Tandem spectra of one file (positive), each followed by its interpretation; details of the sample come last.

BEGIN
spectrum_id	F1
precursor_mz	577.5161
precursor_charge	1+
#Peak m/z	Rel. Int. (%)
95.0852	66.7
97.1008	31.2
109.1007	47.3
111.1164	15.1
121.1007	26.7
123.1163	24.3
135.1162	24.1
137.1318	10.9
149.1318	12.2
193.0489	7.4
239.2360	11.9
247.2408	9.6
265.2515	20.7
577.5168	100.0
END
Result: Composition C37H69O4+; not identified further. Class: Glycerolipids. It comes off at 10.4 min.
Peak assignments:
  m/z 95.0852 C7H11+
  m/z 97.1008 C7H13+
  m/z 109.1007 C8H13+
  m/z 111.1164 C8H15+
  m/z 121.1007 C9H13+
  m/z 123.1163 C9H15+
  m/z 135.1162 C10H15+
  m/z 137.1318 C10H17+
  m/z 149.1318 C11H17+
  m/z 239.2360 C16H31O+
  m/z 247.2408 C18H31+
  m/z 265.2515 C18H33O+
  m/z 577.5168 C37H69O4+ (precursor)

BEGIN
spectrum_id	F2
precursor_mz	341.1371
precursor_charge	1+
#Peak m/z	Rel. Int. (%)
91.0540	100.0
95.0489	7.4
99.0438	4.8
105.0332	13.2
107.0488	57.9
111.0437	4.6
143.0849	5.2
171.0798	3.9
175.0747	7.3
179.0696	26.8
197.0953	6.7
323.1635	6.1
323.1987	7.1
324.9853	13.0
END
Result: C20H21O5+; most likely C20H20O5 as [M+H]+. No structure assigned. It comes off at 10.3 min.
Peak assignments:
  m/z 91.0540 C7H7+
  m/z 95.0489 C6H7O+
  m/z 99.0438 C5H7O2+
  m/z 105.0332 C7H5O+
  m/z 107.0488 C7H7O+
  m/z 111.0437 C6H7O2+
  m/z 143.0849 C11H11+
  m/z 175.0747 C11H11O2+
  m/z 179.0696 C10H11O3+
  m/z 197.0953 C14H13O+

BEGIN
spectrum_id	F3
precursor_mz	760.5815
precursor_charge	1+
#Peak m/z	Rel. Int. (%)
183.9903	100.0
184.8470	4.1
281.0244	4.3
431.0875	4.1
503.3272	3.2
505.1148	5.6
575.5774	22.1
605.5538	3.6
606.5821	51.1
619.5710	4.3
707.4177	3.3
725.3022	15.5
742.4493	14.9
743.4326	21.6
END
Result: Composition C42H83NO8P+; not identified further. Class: Glycerophospholipids. It comes off at 8.5 min.
Peak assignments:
  m/z 183.9903 C7H5O4P+•
  m/z 606.5821 C39H76NO3+

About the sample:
Species: Homo sapiens
Acquired on: LTQ Orbitrap Velos
Preparation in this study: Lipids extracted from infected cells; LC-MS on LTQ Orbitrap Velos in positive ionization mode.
This injection: method: lipidomics, positive ionization, LTQ Orbitrap Velos; treatment: mock infection; time: 60 h post-infection; strain: 2B4; material: cells; dose: MOI 5
Dataset: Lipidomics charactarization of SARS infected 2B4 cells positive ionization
Tags: proteomics
Repository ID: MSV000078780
